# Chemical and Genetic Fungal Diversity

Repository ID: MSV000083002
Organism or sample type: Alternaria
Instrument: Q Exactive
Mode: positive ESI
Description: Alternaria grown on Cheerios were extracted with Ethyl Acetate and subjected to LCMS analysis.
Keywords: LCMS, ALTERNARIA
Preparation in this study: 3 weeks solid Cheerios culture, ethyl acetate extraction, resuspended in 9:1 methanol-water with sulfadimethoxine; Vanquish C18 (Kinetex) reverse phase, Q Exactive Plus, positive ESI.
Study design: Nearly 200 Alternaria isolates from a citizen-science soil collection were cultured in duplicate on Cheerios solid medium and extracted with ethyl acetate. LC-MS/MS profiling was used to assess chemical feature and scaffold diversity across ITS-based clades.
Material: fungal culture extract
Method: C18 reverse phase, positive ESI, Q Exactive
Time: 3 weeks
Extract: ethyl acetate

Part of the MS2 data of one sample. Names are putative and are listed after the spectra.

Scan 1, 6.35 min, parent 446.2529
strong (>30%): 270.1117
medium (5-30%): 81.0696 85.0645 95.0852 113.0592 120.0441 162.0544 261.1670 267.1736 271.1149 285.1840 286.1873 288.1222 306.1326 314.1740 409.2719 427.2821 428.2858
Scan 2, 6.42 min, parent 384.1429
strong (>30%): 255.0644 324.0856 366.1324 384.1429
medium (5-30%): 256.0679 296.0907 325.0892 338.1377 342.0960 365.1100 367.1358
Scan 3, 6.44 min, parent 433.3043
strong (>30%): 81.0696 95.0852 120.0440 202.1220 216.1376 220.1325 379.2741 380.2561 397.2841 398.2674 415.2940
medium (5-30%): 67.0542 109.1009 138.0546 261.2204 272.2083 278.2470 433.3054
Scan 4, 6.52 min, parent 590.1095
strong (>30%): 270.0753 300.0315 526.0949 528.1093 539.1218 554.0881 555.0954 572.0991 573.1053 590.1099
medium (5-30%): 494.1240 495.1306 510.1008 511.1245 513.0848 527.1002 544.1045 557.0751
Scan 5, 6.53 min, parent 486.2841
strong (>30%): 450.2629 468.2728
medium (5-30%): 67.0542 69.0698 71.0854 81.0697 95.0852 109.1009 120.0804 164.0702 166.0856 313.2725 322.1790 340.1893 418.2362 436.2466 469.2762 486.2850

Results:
1 (446.2529): Composition C25H36NO6+; not identified further.
Fragment ions: 314.1740 C19H24NO3+; 306.1326 C16H20NO5+; 288.1222 C16H18NO4+; 285.1840 C19H25O2+; 270.1117 C16H16NO3+; 267.1736 C19H23O+; 162.0544 C9H8NO2+; 120.0441 C7H6NO+; 113.0592 C6H9O2+; 95.0852 C7H11+; 85.0645 C5H9O+; 81.0696 C6H9+
2 (384.1429): Likely formula C21H21NO6 ([M+H]+, ion C21H22NO6+).
Chance of each structure for C21H21NO6 [M+H]+: COC1=C2N3CCCC3OC2(C)C2=C(CC(=O)c3c(O)cc(OC)cc32)C1=O: 0.12; other: 0.88
Fragment ions: 384.1429 C21H22NO6+ precursor; 366.1324 C21H20NO5+ (H2O lost); 342.0960 C18H16NO6+ (C3H6 lost); 338.1377 C20H20NO4+ (CH2O2 lost); 324.0856 C18H14NO5+ (C3H8O lost); 296.0907 C17H14NO4+ (C4H8O2 lost); 255.0644 C15H11O4+
3 (433.3043): Composition C25H41N2O4+; not identified further.
Fragment ions: 433.3054 C25H41N2O4+ precursor; 415.2940 C25H39N2O3+ (H2O lost); 398.2674 C25H36NO3+ (H2O + NH3 lost); 397.2841 C25H37N2O2+ (2 H2O lost); 380.2561 C25H34NO2+ (2 H2O + NH3 lost); 379.2741 C25H35N2O+ (3 H2O lost); 278.2470 C18H32NO+; 261.2204 C18H29O+; 220.1325 C13H18NO2+; 216.1376 C14H18NO+; 202.1220 C13H16NO+; 138.0546 C7H8NO2+; 120.0440 C7H6NO+; 109.1009 C8H13+; 95.0852 C7H11+; 81.0696 C6H9+; 67.0542 C5H7+
4 (590.1095): Ion C23H19ClF2N9O6+; neutral C23H18ClF2N9O6, RDBE 18; structure open.
Fragment ions: 590.1099 C23H19ClF2N9O6+ precursor; 573.1053 C23H18ClF2N9O5+•; 572.0991 C23H17ClF2N9O5+ (H2O lost); 557.0751 C22H14ClF2N9O5+•; 555.0954 C23H16ClF2N9O4+•; 554.0881 C23H15ClF2N9O4+ (2 H2O lost); 544.1045 C22H17ClF2N9O4+ (CH2O2 lost); 539.1218 C23H17F2N8O6+ (H2ClN lost); 528.1093 C22H17ClF2N9O3+ (CH2O3 lost); 526.0949 C22H15ClF2N9O3+ (CH2O2 + H2O lost); 511.1245 C22H19ClFN9O3+•; 510.1008 C21H17ClN9O5+ (C2H2F2O lost); 495.1306 C22H17F2N8O4+ (CH2ClNO2 lost)
5 (486.2841): Composition C28H40NO6+; not identified further.
Fragment ions: 486.2850 C28H40NO6+ precursor; 468.2728 C28H38NO5+ (H2O lost); 450.2629 C28H36NO4+ (2 H2O lost); 436.2466 C27H34NO4+ (CH6O2 lost); 418.2362 C27H32NO3+ (CH8O3 lost); 340.1893 C21H26NO3+; 322.1790 C21H24NO2+; 166.0856 C9H12NO2+; 164.0702 C9H10NO2+; 120.0804 C8H10N+; 109.1009 C8H13+; 95.0852 C7H11+; 81.0697 C6H9+; 71.0854 C5H11+; 69.0698 C5H9+; 67.0542 C5H7+
